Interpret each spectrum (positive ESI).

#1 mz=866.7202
91.054 <587> <C7H7+>
93.069 <633> <C7H9+>
95.085 <994> <C7H11+>
109.101 <677> <C8H13+>
121.101 <1000> <C9H13+>
133.101 <595> <C10H13+>
135.117 <740> <C10H15+>
545.456 <710> <C35H61O4+>
547.471 <636> <C35H63O4+>
569.456 <889> <C37H61O4+>
571.472 <956> <C37H63O4+>
573.487 <919> <C37H65O4+>
595.472 <574> <C39H63O4+>
599.502 <661> <C39H67O4+>
Best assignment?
Lipid: TG 52:7 (C55H92O6, [M+NH4]+). RT 1561 s.

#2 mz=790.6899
95.085 <436> <C7H11+>
109.101 <299> <C8H13+>
121.101 <234> <C9H13+>
123.117 <195> <C9H15+>
491.409 <510> <C31H55O4+>
493.424 <1000> <C31H57O4+>
495.441 <630> <C31H59O4+>
517.424 <767> <C33H57O4+>
519.440 <342> <C33H59O4+>
545.456 <450> <C35H61O4+>
547.471 <227> <C35H63O4+>
573.487 <472> <C37H65O4+>
575.503 <656> <C37H67O4+>
601.519 <231> <C39H69O4+>
What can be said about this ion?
triacylglycerol; TG 46:3; C49H88O6; [M+NH4]+. RT 1569 s.

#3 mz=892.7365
91.054 <501> <C7H7+>
93.070 <495> <C7H9+>
95.085 <670> <C7H11+>
109.101 <424> <C8H13+>
119.085 <436> <C9H11+>
121.101 <625> <C9H13+>
133.101 <371> <C10H13+>
135.117 <485> <C10H15+>
311.258 <536> <C19H35O3+>
337.273 <434> <C21H37O3+>
571.473 <742> <C37H63O4+>
573.488 <1000> <C37H65O4+>
595.473 <387> <C39H63O4+>
597.487 <604> <C39H65O4+>
Identity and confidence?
triacylglycerol; TG 54:8; C57H94O6; [M+NH4]+. Only the total of carbons and double bonds is known. RT 1570 s.

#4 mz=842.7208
95.085 <276> <C7H11+>
109.101 <212> <C8H13+>
121.101 <256> <C9H13+>
123.117 <146> <C9H15+>
135.117 <227> <C10H15+>
149.132 <132> <C11H17+>
261.221 <132> <C18H29O+>
263.237 <145> <C18H31O+>
543.440 <136> <C35H59O4+>
545.456 <1000> <C35H61O4+>
547.471 <512> <C35H63O4+>
571.472 <594> <C37H63O4+>
573.487 <154> <C37H65O4+>
599.503 <464> <C39H67O4+>
What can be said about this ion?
[M+NH4]+ of TG 50:5, C53H92O6 (rule-based lipid annotation). Sum composition; the individual chains are not resolved. RT 1570 s.

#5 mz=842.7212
93.069 <144> <C7H9+>
95.085 <329> <C7H11+>
109.101 <230> <C8H13+>
121.101 <272> <C9H13+>
123.117 <162> <C9H15+>
135.117 <184> <C10H15+>
163.148 <140> <C12H19+>
261.221 <167> <C18H29O+>
263.237 <157> <C18H31O+>
545.456 <788> <C35H61O4+>
547.471 <1000> <C35H63O4+>
571.471 <276> <C37H63O4+>
597.487 <487> <C39H65O4+>
599.503 <181> <C39H67O4+>
What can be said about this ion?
Level 3: TG 50:5 | C53H92O6 | [M+NH4]+. RT 1578 s.

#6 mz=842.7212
261.236 <22>
521.453 <14>
543.466 <54>
545.473 <267>
547.473 <520> <C35H63O4+>
549.514 <26>
569.489 <17>
571.471 <145> <C37H63O4+>
573.479 <54>
597.484 <287> <C39H65O4+>
599.508 <134>
601.537 <51> <C36H73O6+>
807.695 <112>
825.692 <1000> <C53H93O6+ loss of NH3>
Best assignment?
[M+NH4]+ of TG 50:5, C53H92O6 (rule-based lipid annotation). Only the total of carbons and double bonds is known. RT 1578 s.

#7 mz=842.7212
95.085 <511> <C7H11+>
109.101 <387> <C8H13+>
119.085 <269> <C9H11+>
121.101 <384> <C9H13+>
135.117 <312> <C10H15+>
203.179 <244> <C15H23+>
311.258 <268> <C19H35O3+>
521.456 <1000> <C33H61O4+>
545.456 <365> <C35H61O4+>
547.472 <508> <C35H63O4+>
549.487 <672> <C35H65O4+>
569.456 <359> <C37H61O4+>
571.472 <414> <C37H63O4+>
597.487 <330> <C39H65O4+>
What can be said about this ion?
triacylglycerol; TG 50:5; C53H92O6; [M+NH4]+. Sum composition; the individual chains are not resolved. RT 1586 s.

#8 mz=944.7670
91.054 <649> <C7H7+>
93.070 <419> <C7H9+>
95.085 <664> <C7H11+>
105.070 <533> <C8H9+>
109.101 <410> <C8H13+>
119.085 <654> <C9H11+>
121.101 <515> <C9H13+>
131.085 <451> <C10H11+>
133.101 <597> <C10H13+>
203.179 <706> <C15H23+>
337.274 <1000> <C21H37O3+>
599.503 <708> <C39H67O4+>
623.504 <874> <C41H67O4+>
647.503 <421> <C43H67O4+>
Best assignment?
Level 3: TG 58:10 | C61H98O6 | [M+NH4]+. RT 1587 s.

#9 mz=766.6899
95.085 <254> <C7H11+>
109.101 <190> <C8H13+>
155.143 <95> <C10H19O+>
183.174 <91> <C12H23O+>
211.206 <96> <C14H27O+>
239.237 <98> <C16H31O+>
265.252 <135> <C18H33O+>
467.409 <862> <C29H55O4+>
493.425 <1000> <C31H57O4+>
495.441 <414> <C31H59O4+>
521.456 <750> <C33H61O4+>
523.472 <159> <C33H63O4+>
549.487 <625> <C35H65O4+>
577.518 <477> <C37H69O4+>
Best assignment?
triacylglycerol; TG 44:1; C47H88O6; [M+NH4]+. Sum composition; the individual chains are not resolved. RT 1591 s.

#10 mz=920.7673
91.054 <243> <C7H7+>
93.070 <188> <C7H9+>
95.085 <380> <C7H11+>
105.070 <203> <C8H9+>
109.101 <212> <C8H13+>
119.085 <223> <C9H11+>
121.101 <220> <C9H13+>
133.101 <264> <C10H13+>
147.117 <171> <C11H15+>
203.179 <310> <C15H23+>
263.237 <250> <C18H31O+>
337.273 <482> <C21H37O3+>
599.503 <1000> <C39H67O4+>
623.503 <443> <C41H67O4+>
Best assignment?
Level 3: TG 56:8 | C59H98O6 | [M+NH4]+. RT 1596 s.

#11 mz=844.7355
263.262 <11>
311.304 <17>
545.483 <234>
547.479 <931>
549.484 <38>
573.497 <997>
575.512 <34>
599.523 <279> <C36H71O6+>
601.520 <177> <C39H69O4+>
603.605 <11>
715.662 <11>
729.703 <10>
809.729 <109>
827.734 <1000> <C53H97NO5+•>
Best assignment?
Composition C53H98NO6+; not identified further. Class: Glycerolipids. Confidence 0.98. RT 1598 s.

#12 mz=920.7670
91.054 <502> <C7H7+>
93.069 <443> <C7H9+>
95.085 <678> <C7H11+>
105.070 <405> <C8H9+>
109.101 <455> <C8H13+>
119.085 <421> <C9H11+>
121.101 <588> <C9H13+>
133.101 <449> <C10H13+>
135.117 <397> <C10H15+>
337.274 <470> <C21H37O3+>
339.289 <523> <C21H39O3+>
599.503 <1000> <C39H67O4+>
601.519 <681> <C39H69O4+>
623.503 <400> <C41H67O4+>
Identity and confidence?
Level 3: TG 56:8 | C59H98O6 | [M+NH4]+. RT 1605 s.

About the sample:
Mass spectrometer: LTQ Velos ETD
Study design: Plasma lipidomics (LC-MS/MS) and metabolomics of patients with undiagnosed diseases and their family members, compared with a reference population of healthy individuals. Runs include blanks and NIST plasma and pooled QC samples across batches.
Method: LC-MS/MS lipidomics, positive mode
Run type: pooled QC
Data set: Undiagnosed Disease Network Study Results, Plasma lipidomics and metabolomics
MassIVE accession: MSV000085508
